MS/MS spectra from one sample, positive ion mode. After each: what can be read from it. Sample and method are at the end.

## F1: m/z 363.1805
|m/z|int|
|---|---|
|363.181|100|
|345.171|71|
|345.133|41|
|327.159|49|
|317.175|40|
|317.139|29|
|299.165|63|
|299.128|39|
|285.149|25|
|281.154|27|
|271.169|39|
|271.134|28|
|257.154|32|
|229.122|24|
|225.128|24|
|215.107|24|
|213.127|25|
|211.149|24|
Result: Ion formula C20H27O6+; adduct and structure open. (p = 1.00). Elutes at 6.3 min.
Fragment ions: 211.149: C16H19+; 213.127: C15H17O+; 215.107: C14H15O2+; 225.128: C16H17O+; 229.122: C15H17O2+; 257.154: C17H21O2+; 271.134: C17H19O3+ (loss of C3H8O3); 271.169: C18H23O2+ (loss of C2H4O4); 281.154: C19H21O2+ (loss of CH6O4); 285.149: C18H21O3+ (loss of C2H6O3); 299.128: C18H19O4+ (loss of C2H8O2); 299.165: C19H23O3+ (loss of CH2O2 + H2O); 317.139: C18H21O5+ (loss of C2H6O); 317.175: C19H25O4+ (loss of CH2O2); 327.159: C20H23O4+ (loss of 2 H2O); 345.171: C20H25O5+ (loss of H2O); 363.181: precursor

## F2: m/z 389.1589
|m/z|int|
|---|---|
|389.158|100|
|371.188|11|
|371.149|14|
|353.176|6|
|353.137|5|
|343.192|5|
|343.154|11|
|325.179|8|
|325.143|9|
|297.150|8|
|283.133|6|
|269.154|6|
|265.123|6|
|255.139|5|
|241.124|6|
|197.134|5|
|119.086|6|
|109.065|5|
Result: Ion formula C21H25O7+; adduct and structure open. May be an in-source fragment. (p = 0.94). Elutes at 6.2 min.
Fragment ions: 109.065: C7H9O+; 119.086: C9H11+; 265.123: C18H17O2+; 269.154: C18H21O2+; 283.133: C18H19O3+; 297.150: C19H21O3+ (loss of C2H4O4); 325.143: C20H21O4+ (loss of CH2O2 + H2O); 343.154: C20H23O5+ (loss of CH2O2); 353.137: C21H21O5+ (loss of 2 H2O); 371.149: C21H23O6+ (loss of H2O); 389.158: precursor

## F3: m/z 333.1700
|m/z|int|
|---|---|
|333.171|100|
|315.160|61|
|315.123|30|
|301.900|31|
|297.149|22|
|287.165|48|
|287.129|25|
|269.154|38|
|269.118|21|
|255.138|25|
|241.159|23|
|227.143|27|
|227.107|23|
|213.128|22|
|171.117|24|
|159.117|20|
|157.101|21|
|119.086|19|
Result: Ion formula C19H25O5+; adduct and structure open. (p = 1.00). Elutes at 6.3 min.
Fragment ions: 119.086: C9H11+; 157.101: C12H13+; 159.117: C12H15+; 171.117: C13H15+; 213.128: C15H17O+; 227.107: C15H15O2+; 227.143: C16H19O+; 241.159: C17H21O+ (loss of C2H4O4); 255.138: C17H19O2+ (loss of C2H6O3); 269.118: C17H17O3+ (loss of C2H8O2); 269.154: C18H21O2+ (loss of CH2O2 + H2O); 287.129: C17H19O4+ (loss of C2H6O); 287.165: C18H23O3+ (loss of CH2O2); 297.149: C19H21O3+ (loss of 2 H2O); 315.160: C19H23O4+ (loss of H2O); 333.171: precursor

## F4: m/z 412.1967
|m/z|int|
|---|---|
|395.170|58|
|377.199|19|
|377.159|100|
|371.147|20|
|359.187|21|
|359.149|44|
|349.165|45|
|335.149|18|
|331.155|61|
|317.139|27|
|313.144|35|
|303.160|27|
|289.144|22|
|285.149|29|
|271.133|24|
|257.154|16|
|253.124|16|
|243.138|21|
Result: Likely formula C20H26O8 ([M+NH4]+, ion C20H30NO8+). (p = 0.97). Elutes at 6.2 min.
Fragment ions: 243.138: C16H19O2+; 257.154: C17H21O2+; 271.133: C17H19O3+; 285.149: C18H21O3+; 289.144: C17H21O4+; 303.160: C18H23O4+; 313.144: C19H21O4+ (loss of CH9NO4); 317.139: C18H21O5+ (loss of C2H9NO3); 331.155: C19H23O5+ (loss of CH7NO3); 335.149: C18H23O6+ (loss of C2H7NO2); 349.165: C19H25O6+ (loss of CH5NO2); 359.149: C20H23O6+ (loss of 2 H2O + NH3); 377.159: C20H25O7+ (loss of H2O + NH3); 395.170: C20H27O8+ (loss of NH3)

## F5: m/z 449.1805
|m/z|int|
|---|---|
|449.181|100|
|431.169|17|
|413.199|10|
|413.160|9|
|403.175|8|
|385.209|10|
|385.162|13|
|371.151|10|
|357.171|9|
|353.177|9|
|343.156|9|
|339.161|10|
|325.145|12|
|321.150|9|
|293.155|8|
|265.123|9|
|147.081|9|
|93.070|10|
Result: Ion formula C23H29O9+; adduct and structure open. (p = 0.99). Elutes at 6.2 min.
Fragment ions: 93.070: C7H9+; 147.081: C10H11O+; 265.123: C18H17O2+; 293.155: C20H21O2+; 357.171: C21H25O5+ (loss of C2H4O4); 403.175: C22H27O7+ (loss of CH2O2); 413.160: C23H25O7+ (loss of 2 H2O); 431.169: C23H27O8+ (loss of H2O); 449.181: precursor

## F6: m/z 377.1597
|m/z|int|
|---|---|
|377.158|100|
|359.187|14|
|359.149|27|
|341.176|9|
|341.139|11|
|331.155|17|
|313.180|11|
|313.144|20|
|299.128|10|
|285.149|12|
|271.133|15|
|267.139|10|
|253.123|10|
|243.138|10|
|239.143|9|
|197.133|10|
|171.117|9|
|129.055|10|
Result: Ion formula C20H25O7+; adduct and structure open. (p = 1.00). Elutes at 6.2 min.
Fragment ions: 129.055: C6H9O3+; 171.117: C13H15+; 197.133: C15H17+; 239.143: C17H19O+; 243.138: C16H19O2+; 253.123: C17H17O2+; 267.139: C18H19O2+; 271.133: C17H19O3+; 285.149: C18H21O3+ (loss of C2H4O4); 299.128: C18H19O4+ (loss of C2H6O3); 313.144: C19H21O4+ (loss of CH2O2 + H2O); 331.155: C19H23O5+ (loss of CH2O2); 341.139: C20H21O5+ (loss of 2 H2O); 359.149: C20H23O6+ (loss of H2O); 377.158: precursor

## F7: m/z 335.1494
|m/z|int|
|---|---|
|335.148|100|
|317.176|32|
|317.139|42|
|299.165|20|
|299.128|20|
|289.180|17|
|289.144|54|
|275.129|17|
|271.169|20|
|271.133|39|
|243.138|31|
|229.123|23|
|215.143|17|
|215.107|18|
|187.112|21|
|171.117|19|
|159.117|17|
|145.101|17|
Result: Ion formula C18H23O6+; adduct and structure open. (p = 1.00). Elutes at 6.3 min.
Fragment ions: 145.101: C11H13+; 159.117: C12H15+; 171.117: C13H15+; 187.112: C13H15O+; 215.107: C14H15O2+; 215.143: C15H19O+; 229.123: C15H17O2+; 243.138: C16H19O2+ (loss of C2H4O4); 271.133: C17H19O3+ (loss of CH2O2 + H2O); 275.129: C16H19O4+ (loss of C2H4O2); 289.144: C17H21O4+ (loss of CH2O2); 299.128: C18H19O4+ (loss of 2 H2O); 317.139: C18H21O5+ (loss of H2O); 335.148: precursor

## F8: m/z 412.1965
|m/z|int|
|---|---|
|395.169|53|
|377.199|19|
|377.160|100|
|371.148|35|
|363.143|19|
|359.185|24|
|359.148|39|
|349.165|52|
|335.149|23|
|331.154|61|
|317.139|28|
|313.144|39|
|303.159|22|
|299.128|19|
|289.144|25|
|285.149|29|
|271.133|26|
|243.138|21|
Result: Likely formula C20H26O8 ([M+NH4]+, ion C20H30NO8+). (p = 0.96). Elutes at 6.3 min.
Fragment ions: 243.138: C16H19O2+; 271.133: C17H19O3+; 285.149: C18H21O3+; 289.144: C17H21O4+; 299.128: C18H19O4+; 303.159: C18H23O4+; 313.144: C19H21O4+ (loss of CH9NO4); 317.139: C18H21O5+ (loss of C2H9NO3); 331.154: C19H23O5+ (loss of CH7NO3); 335.149: C18H23O6+ (loss of C2H7NO2); 349.165: C19H25O6+ (loss of CH5NO2); 359.148: C20H23O6+ (loss of 2 H2O + NH3); 363.143: C19H23O7+ (loss of CH7NO); 377.160: C20H25O7+ (loss of H2O + NH3); 395.169: C20H27O8+ (loss of NH3)

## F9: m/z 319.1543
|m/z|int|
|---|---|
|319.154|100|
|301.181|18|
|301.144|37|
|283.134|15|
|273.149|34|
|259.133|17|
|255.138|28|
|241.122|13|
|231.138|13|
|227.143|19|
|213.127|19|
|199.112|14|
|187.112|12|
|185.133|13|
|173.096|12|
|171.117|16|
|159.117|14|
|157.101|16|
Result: Ion formula C18H23O5+; adduct and structure open. (p = 1.00). Elutes at 6.3 min.
Fragment ions: 157.101: C12H13+; 159.117: C12H15+; 171.117: C13H15+; 173.096: C12H13O+; 185.133: C14H17+; 187.112: C13H15O+; 199.112: C14H15O+; 213.127: C15H17O+; 227.143: C16H19O+ (loss of C2H4O4); 231.138: C15H19O2+ (loss of C3H4O3); 241.122: C16H17O2+ (loss of C2H6O3); 255.138: C17H19O2+ (loss of CH2O2 + H2O); 259.133: C16H19O3+ (loss of C2H4O2); 273.149: C17H21O3+ (loss of CH2O2); 283.134: C18H19O3+ (loss of 2 H2O); 301.144: C18H21O4+ (loss of H2O); 319.154: precursor

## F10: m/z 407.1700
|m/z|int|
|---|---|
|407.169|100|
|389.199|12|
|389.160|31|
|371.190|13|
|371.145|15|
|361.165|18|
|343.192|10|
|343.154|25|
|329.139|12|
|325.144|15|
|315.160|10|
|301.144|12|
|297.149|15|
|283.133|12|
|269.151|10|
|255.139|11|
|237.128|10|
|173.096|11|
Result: Likely formula C21H26O8 ([M+H]+, ion C21H27O8+). (p = 0.85). Elutes at 6.2 min.
Fragment ions: 173.096: C12H13O+; 237.128: C17H17O+; 255.139: C17H19O2+; 283.133: C18H19O3+; 297.149: C19H21O3+; 301.144: C18H21O4+; 315.160: C19H23O4+ (loss of C2H4O4); 325.144: C20H21O4+ (loss of CH6O4); 329.139: C19H21O5+ (loss of C2H6O3); 343.154: C20H23O5+ (loss of CH2O2 + H2O); 361.165: C20H25O6+ (loss of CH2O2); 389.160: C21H25O7+ (loss of H2O); 407.169: precursor

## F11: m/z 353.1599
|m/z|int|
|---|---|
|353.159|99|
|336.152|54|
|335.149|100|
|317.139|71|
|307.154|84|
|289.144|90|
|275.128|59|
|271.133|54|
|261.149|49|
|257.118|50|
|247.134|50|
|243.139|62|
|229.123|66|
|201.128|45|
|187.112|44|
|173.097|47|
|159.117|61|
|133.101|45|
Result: Likely formula C18H24O7 ([M+H]+, ion C18H25O7+). (p = 0.88). Elutes at 6.3 min.
Fragment ions: 133.101: C10H13+; 159.117: C12H15+; 173.097: C12H13O+; 187.112: C13H15O+; 201.128: C14H17O+; 229.123: C15H17O2+; 243.139: C16H19O2+; 247.134: C15H19O3+; 257.118: C16H17O3+ (loss of C2H8O4); 261.149: C16H21O3+ (loss of C2H4O4); 271.133: C17H19O3+ (loss of CH6O4); 275.128: C16H19O4+ (loss of C2H6O3); 289.144: C17H21O4+ (loss of CH2O2 + H2O); 307.154: C17H23O5+ (loss of CH2O2); 317.139: C18H21O5+ (loss of 2 H2O); 335.149: C18H23O6+ (loss of H2O); 353.159: precursor

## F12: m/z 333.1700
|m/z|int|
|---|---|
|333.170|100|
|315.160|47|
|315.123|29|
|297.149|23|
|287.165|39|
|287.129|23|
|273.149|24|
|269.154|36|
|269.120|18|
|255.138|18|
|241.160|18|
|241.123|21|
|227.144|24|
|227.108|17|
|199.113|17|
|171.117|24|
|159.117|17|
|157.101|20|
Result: Ion formula C19H25O5+; adduct and structure open. (p = 1.00). Elutes at 6.4 min.
Fragment ions: 157.101: C12H13+; 159.117: C12H15+; 171.117: C13H15+; 199.113: C14H15O+; 227.108: C15H15O2+; 227.144: C16H19O+; 241.123: C16H17O2+ (loss of C3H8O3); 241.160: C17H21O+ (loss of C2H4O4); 255.138: C17H19O2+ (loss of C2H6O3); 269.154: C18H21O2+ (loss of CH2O2 + H2O); 273.149: C17H21O3+ (loss of C2H4O2); 287.129: C17H19O4+ (loss of C2H6O); 287.165: C18H23O3+ (loss of CH2O2); 297.149: C19H21O3+ (loss of 2 H2O); 315.160: C19H23O4+ (loss of H2O); 333.170: precursor

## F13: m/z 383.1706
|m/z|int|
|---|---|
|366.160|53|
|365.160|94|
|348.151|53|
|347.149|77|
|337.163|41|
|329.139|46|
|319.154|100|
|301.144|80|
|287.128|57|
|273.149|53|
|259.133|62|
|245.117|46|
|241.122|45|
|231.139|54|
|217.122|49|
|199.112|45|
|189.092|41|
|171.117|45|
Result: Likely formula C19H26O8 ([M+H]+, ion C19H27O8+). (p = 0.97). Elutes at 6.1 min.
Fragment ions: 171.117: C13H15+; 189.092: C12H13O2+; 199.112: C14H15O+; 217.122: C14H17O2+; 231.139: C15H19O2+; 241.122: C16H17O2+; 245.117: C15H17O3+; 259.133: C16H19O3+; 273.149: C17H21O3+; 287.128: C17H19O4+ (loss of C2H8O4); 301.144: C18H21O4+ (loss of CH6O4); 319.154: C18H23O5+ (loss of CH2O2 + H2O); 329.139: C19H21O5+ (loss of 3 H2O); 347.149: C19H23O6+ (loss of 2 H2O); 365.160: C19H25O7+ (loss of H2O)

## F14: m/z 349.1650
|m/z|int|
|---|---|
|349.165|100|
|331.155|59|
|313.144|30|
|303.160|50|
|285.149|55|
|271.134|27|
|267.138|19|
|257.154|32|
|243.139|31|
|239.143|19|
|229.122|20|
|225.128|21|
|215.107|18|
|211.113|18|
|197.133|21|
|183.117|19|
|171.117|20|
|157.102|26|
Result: Ion formula C19H25O6+; adduct and structure open. (p = 1.00). Elutes at 6.2 min.
Fragment ions: 157.102: C12H13+; 171.117: C13H15+; 183.117: C14H15+; 197.133: C15H17+; 211.113: C15H15O+; 215.107: C14H15O2+; 225.128: C16H17O+; 229.122: C15H17O2+; 239.143: C17H19O+; 243.139: C16H19O2+; 257.154: C17H21O2+ (loss of C2H4O4); 267.138: C18H19O2+ (loss of CH6O4); 271.134: C17H19O3+ (loss of C2H6O3); 285.149: C18H21O3+ (loss of CH2O2 + H2O); 303.160: C18H23O4+ (loss of CH2O2); 313.144: C19H21O4+ (loss of 2 H2O); 331.155: C19H23O5+ (loss of H2O); 349.165: precursor

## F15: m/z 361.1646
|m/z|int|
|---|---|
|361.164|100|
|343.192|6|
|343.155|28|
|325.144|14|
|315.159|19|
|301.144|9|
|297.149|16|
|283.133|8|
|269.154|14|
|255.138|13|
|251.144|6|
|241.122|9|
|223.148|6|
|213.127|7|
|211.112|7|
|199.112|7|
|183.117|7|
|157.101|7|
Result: Ion formula C20H25O6+; adduct and structure open. (p = 1.00). Elutes at 6.3 min.
Fragment ions: 157.101: C12H13+; 183.117: C14H15+; 199.112: C14H15O+; 211.112: C15H15O+; 213.127: C15H17O+; 223.148: C17H19+; 241.122: C16H17O2+; 251.144: C18H19O+; 255.138: C17H19O2+; 269.154: C18H21O2+ (loss of C2H4O4); 283.133: C18H19O3+ (loss of C2H6O3); 297.149: C19H21O3+ (loss of CH2O2 + H2O); 301.144: C18H21O4+ (loss of C2H4O2); 315.159: C19H23O4+ (loss of CH2O2); 325.144: C20H21O4+ (loss of 2 H2O); 343.155: C20H23O5+ (loss of H2O); 361.164: precursor

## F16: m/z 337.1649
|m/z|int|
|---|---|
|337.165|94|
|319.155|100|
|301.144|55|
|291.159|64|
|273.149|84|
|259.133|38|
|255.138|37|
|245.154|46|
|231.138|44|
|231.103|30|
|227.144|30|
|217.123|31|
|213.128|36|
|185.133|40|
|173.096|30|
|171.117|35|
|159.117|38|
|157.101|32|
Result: Ion formula C18H25O6+; adduct and structure open. (p = 1.00). Elutes at 6.1 min.
Fragment ions: 157.101: C12H13+; 159.117: C12H15+; 171.117: C13H15+; 173.096: C12H13O+; 185.133: C14H17+; 213.128: C15H17O+; 217.123: C14H17O2+; 227.144: C16H19O+; 231.103: C14H15O3+; 231.138: C15H19O2+; 245.154: C16H21O2+ (loss of C2H4O4); 255.138: C17H19O2+ (loss of CH6O4); 259.133: C16H19O3+ (loss of C2H6O3); 273.149: C17H21O3+ (loss of CH2O2 + H2O); 291.159: C17H23O4+ (loss of CH2O2); 301.144: C18H21O4+ (loss of 2 H2O); 319.155: C18H23O5+ (loss of H2O); 337.165: precursor

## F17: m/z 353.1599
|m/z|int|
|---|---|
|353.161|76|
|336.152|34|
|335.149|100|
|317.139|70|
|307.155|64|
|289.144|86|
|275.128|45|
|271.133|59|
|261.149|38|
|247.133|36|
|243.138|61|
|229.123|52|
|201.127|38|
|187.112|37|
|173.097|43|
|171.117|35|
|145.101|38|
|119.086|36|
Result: Likely formula C18H24O7 ([M+H]+, ion C18H25O7+). (p = 0.90). Elutes at 6.2 min.
Fragment ions: 119.086: C9H11+; 145.101: C11H13+; 171.117: C13H15+; 173.097: C12H13O+; 187.112: C13H15O+; 201.127: C14H17O+; 229.123: C15H17O2+; 243.138: C16H19O2+; 247.133: C15H19O3+; 261.149: C16H21O3+ (loss of C2H4O4); 271.133: C17H19O3+ (loss of CH6O4); 275.128: C16H19O4+ (loss of C2H6O3); 289.144: C17H21O4+ (loss of CH2O2 + H2O); 307.155: C17H23O5+ (loss of CH2O2); 317.139: C18H21O5+ (loss of 2 H2O); 335.149: C18H23O6+ (loss of H2O); 353.161: precursor

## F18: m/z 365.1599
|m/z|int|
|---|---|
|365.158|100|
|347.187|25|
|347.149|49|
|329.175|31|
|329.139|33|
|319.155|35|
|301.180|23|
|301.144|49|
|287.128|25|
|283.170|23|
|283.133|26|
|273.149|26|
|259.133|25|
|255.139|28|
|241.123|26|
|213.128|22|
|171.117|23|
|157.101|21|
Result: Ion formula C19H25O7+; adduct and structure open. (p = 1.00). Elutes at 6.3 min.
Fragment ions: 157.101: C12H13+; 171.117: C13H15+; 213.128: C15H17O+; 241.123: C16H17O2+; 255.139: C17H19O2+; 259.133: C16H19O3+; 273.149: C17H21O3+ (loss of C2H4O4); 283.133: C18H19O3+ (loss of CH6O4); 287.128: C17H19O4+ (loss of C2H6O3); 301.144: C18H21O4+ (loss of CH2O2 + H2O); 319.155: C18H23O5+ (loss of CH2O2); 329.139: C19H21O5+ (loss of 2 H2O); 347.149: C19H23O6+ (loss of H2O); 365.158: precursor

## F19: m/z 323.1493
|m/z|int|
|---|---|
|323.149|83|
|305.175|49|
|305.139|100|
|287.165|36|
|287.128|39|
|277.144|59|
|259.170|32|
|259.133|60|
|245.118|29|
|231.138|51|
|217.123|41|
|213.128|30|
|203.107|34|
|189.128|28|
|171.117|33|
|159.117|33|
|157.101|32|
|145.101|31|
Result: Ion formula C17H23O6+; adduct and structure open. (p = 1.00). Elutes at 6.2 min.
Fragment ions: 145.101: C11H13+; 157.101: C12H13+; 159.117: C12H15+; 171.117: C13H15+; 189.128: C13H17O+; 203.107: C13H15O2+; 213.128: C15H17O+; 217.123: C14H17O2+; 231.138: C15H19O2+ (loss of C2H4O4); 245.118: C15H17O3+ (loss of C2H6O3); 259.133: C16H19O3+ (loss of CH2O2 + H2O); 277.144: C16H21O4+ (loss of CH2O2); 287.128: C17H19O4+ (loss of 2 H2O); 305.139: C17H21O5+ (loss of H2O); 323.149: precursor

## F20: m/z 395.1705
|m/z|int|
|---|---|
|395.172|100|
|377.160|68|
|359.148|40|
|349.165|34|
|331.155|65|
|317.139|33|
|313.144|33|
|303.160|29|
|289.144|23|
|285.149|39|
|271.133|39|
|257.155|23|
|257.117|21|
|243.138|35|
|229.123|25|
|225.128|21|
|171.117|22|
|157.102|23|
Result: Ion formula C20H27O8+; adduct and structure open. (p = 1.00). Elutes at 6.2 min.
Fragment ions: 157.102: C12H13+; 171.117: C13H15+; 225.128: C16H17O+; 229.123: C15H17O2+; 243.138: C16H19O2+; 257.117: C16H17O3+; 271.133: C17H19O3+; 285.149: C18H21O3+; 289.144: C17H21O4+; 303.160: C18H23O4+ (loss of C2H4O4); 313.144: C19H21O4+ (loss of CH6O4); 317.139: C18H21O5+ (loss of C2H6O3); 331.155: C19H23O5+ (loss of CH2O2 + H2O); 349.165: C19H25O6+ (loss of CH2O2); 359.148: C20H23O6+ (loss of 2 H2O); 377.160: C20H25O7+ (loss of H2O); 395.172: precursor

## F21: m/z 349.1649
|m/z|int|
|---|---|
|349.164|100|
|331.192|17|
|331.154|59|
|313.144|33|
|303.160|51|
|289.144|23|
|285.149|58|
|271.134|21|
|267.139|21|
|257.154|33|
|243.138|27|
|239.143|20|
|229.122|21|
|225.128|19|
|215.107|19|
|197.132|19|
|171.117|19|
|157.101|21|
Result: Ion formula C19H25O6+; adduct and structure open. (p = 1.00). Elutes at 6.3 min.
Fragment ions: 157.101: C12H13+; 171.117: C13H15+; 197.132: C15H17+; 215.107: C14H15O2+; 225.128: C16H17O+; 229.122: C15H17O2+; 239.143: C17H19O+; 243.138: C16H19O2+; 257.154: C17H21O2+ (loss of C2H4O4); 267.139: C18H19O2+ (loss of CH6O4); 271.134: C17H19O3+ (loss of C2H6O3); 285.149: C18H21O3+ (loss of CH2O2 + H2O); 289.144: C17H21O4+ (loss of C2H4O2); 303.160: C18H23O4+ (loss of CH2O2); 313.144: C19H21O4+ (loss of 2 H2O); 331.154: C19H23O5+ (loss of H2O); 349.164: precursor

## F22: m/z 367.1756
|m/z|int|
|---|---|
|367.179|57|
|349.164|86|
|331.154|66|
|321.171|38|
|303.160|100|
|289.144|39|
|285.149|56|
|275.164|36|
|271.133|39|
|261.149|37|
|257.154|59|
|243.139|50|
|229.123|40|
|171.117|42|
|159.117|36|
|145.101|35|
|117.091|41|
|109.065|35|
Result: Not annotated. Elutes at 6.4 min.

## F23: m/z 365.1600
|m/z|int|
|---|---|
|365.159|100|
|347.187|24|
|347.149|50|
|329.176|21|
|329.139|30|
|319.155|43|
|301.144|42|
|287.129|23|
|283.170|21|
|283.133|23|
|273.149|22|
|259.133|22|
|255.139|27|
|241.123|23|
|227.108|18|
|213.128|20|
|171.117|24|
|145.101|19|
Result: Ion formula C19H25O7+; adduct and structure open. (p = 1.00). Elutes at 6.2 min.
Fragment ions: 145.101: C11H13+; 171.117: C13H15+; 213.128: C15H17O+; 227.108: C15H15O2+; 241.123: C16H17O2+; 255.139: C17H19O2+; 259.133: C16H19O3+; 273.149: C17H21O3+ (loss of C2H4O4); 283.133: C18H19O3+ (loss of CH6O4); 287.129: C17H19O4+ (loss of C2H6O3); 301.144: C18H21O4+ (loss of CH2O2 + H2O); 319.155: C18H23O5+ (loss of CH2O2); 329.139: C19H21O5+ (loss of 2 H2O); 347.149: C19H23O6+ (loss of H2O); 365.159: precursor

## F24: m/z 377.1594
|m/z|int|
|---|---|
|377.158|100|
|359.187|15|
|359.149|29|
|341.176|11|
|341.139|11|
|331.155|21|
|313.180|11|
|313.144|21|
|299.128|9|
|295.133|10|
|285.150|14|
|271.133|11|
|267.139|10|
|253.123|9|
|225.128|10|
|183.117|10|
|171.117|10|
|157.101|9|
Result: Ion formula C20H25O7+; adduct and structure open. (p = 1.00). Elutes at 6.3 min.
Fragment ions: 157.101: C12H13+; 171.117: C13H15+; 183.117: C14H15+; 225.128: C16H17O+; 253.123: C17H17O2+; 267.139: C18H19O2+; 271.133: C17H19O3+; 285.150: C18H21O3+ (loss of C2H4O4); 295.133: C19H19O3+ (loss of CH6O4); 299.128: C18H19O4+ (loss of C2H6O3); 313.144: C19H21O4+ (loss of CH2O2 + H2O); 331.155: C19H23O5+ (loss of CH2O2); 341.139: C20H21O5+ (loss of 2 H2O); 359.149: C20H23O6+ (loss of H2O); 377.158: precursor

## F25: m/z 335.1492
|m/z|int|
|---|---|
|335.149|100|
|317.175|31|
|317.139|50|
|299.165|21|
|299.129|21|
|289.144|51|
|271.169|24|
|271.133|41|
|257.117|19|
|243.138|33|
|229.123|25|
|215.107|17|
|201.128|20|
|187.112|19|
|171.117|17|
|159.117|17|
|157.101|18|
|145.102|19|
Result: Ion formula C18H23O6+; adduct and structure open. (p = 1.00). Elutes at 6.1 min.
Fragment ions: 145.102: C11H13+; 157.101: C12H13+; 159.117: C12H15+; 171.117: C13H15+; 187.112: C13H15O+; 201.128: C14H17O+; 215.107: C14H15O2+; 229.123: C15H17O2+; 243.138: C16H19O2+ (loss of C2H4O4); 257.117: C16H17O3+ (loss of C2H6O3); 271.133: C17H19O3+ (loss of CH2O2 + H2O); 289.144: C17H21O4+ (loss of CH2O2); 299.129: C18H19O4+ (loss of 2 H2O); 317.139: C18H21O5+ (loss of H2O); 335.149: precursor

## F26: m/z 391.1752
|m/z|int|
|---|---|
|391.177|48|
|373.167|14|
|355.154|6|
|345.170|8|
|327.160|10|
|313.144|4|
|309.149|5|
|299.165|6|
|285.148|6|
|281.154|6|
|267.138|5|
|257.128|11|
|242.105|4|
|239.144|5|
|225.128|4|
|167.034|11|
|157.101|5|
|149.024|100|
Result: Ion formula C21H27O7+; adduct and structure open. (p = 1.00). Elutes at 6.3 min.
Fragment ions: 149.024: C8H5O3+; 157.101: C12H13+; 167.034: C8H7O4+; 225.128: C16H17O+; 239.144: C17H19O+; 267.138: C18H19O2+; 281.154: C19H21O2+; 285.148: C18H21O3+; 299.165: C19H23O3+ (loss of C2H4O4); 309.149: C20H21O3+ (loss of CH6O4); 313.144: C19H21O4+ (loss of C2H6O3); 327.160: C20H23O4+ (loss of CH2O2 + H2O); 345.170: C20H25O5+ (loss of CH2O2); 355.154: C21H23O5+ (loss of 2 H2O); 391.177: precursor

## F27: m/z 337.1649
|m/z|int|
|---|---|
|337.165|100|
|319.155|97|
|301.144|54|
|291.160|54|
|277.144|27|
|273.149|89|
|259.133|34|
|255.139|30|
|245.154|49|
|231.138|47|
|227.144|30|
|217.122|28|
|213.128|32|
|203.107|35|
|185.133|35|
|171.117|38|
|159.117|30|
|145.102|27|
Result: Likely formula C18H24O6 ([M+H]+, ion C18H25O6+). (p = 0.97). Elutes at 6.4 min.
Fragment ions: 145.102: C11H13+; 159.117: C12H15+; 171.117: C13H15+; 185.133: C14H17+; 203.107: C13H15O2+; 213.128: C15H17O+; 217.122: C14H17O2+; 227.144: C16H19O+; 231.138: C15H19O2+; 245.154: C16H21O2+ (loss of C2H4O4); 255.139: C17H19O2+ (loss of CH6O4); 259.133: C16H19O3+ (loss of C2H6O3); 273.149: C17H21O3+ (loss of CH2O2 + H2O); 277.144: C16H21O4+ (loss of C2H4O2); 291.160: C17H23O4+ (loss of CH2O2); 301.144: C18H21O4+ (loss of 2 H2O); 319.155: C18H23O5+ (loss of H2O); 337.165: precursor

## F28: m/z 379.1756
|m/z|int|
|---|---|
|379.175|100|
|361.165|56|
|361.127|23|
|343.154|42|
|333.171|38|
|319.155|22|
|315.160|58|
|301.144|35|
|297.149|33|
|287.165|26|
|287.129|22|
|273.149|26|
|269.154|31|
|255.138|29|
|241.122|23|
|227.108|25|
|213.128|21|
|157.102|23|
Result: Likely formula C20H26O7 ([M+H]+, ion C20H27O7+). (p = 0.93). Elutes at 6.2 min.
Fragment ions: 157.102: C12H13+; 213.128: C15H17O+; 227.108: C15H15O2+; 241.122: C16H17O2+; 255.138: C17H19O2+; 269.154: C18H21O2+; 273.149: C17H21O3+; 287.129: C17H19O4+ (loss of C3H8O3); 287.165: C18H23O3+ (loss of C2H4O4); 297.149: C19H21O3+ (loss of CH6O4); 301.144: C18H21O4+ (loss of C2H6O3); 315.160: C19H23O4+ (loss of CH2O2 + H2O); 319.155: C18H23O5+ (loss of C2H4O2); 333.171: C19H25O5+ (loss of CH2O2); 343.154: C20H23O5+ (loss of 2 H2O); 361.165: C20H25O6+ (loss of H2O); 379.175: precursor

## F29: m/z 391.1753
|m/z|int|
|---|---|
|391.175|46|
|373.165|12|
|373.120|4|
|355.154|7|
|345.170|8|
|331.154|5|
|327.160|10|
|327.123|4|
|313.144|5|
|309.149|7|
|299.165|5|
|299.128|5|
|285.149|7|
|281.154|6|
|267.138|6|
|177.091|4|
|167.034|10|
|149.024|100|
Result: Ion formula C21H27O7+; adduct and structure open. (p = 1.00). Elutes at 6.2 min.
Fragment ions: 149.024: C8H5O3+; 167.034: C8H7O4+; 177.091: C11H13O2+; 267.138: C18H19O2+; 281.154: C19H21O2+; 285.149: C18H21O3+; 299.128: C18H19O4+ (loss of C3H8O3); 299.165: C19H23O3+ (loss of C2H4O4); 309.149: C20H21O3+ (loss of CH6O4); 313.144: C19H21O4+ (loss of C2H6O3); 327.123: C19H19O5+ (loss of C2H8O2); 327.160: C20H23O4+ (loss of CH2O2 + H2O); 331.154: C19H23O5+ (loss of C2H4O2); 345.170: C20H25O5+ (loss of CH2O2); 355.154: C21H23O5+ (loss of 2 H2O); 373.165: C21H25O6+ (loss of H2O); 391.175: precursor

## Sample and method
Source given for the study: environmental samples
Acquired on: Q Exactive
Preparation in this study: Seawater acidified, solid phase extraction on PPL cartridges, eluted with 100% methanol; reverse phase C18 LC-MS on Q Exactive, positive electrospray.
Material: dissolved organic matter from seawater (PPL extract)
Extract: solid phase extraction (PPL), methanol
Method: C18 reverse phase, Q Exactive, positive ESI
Data set: Lab ETNP 2017 and 2018
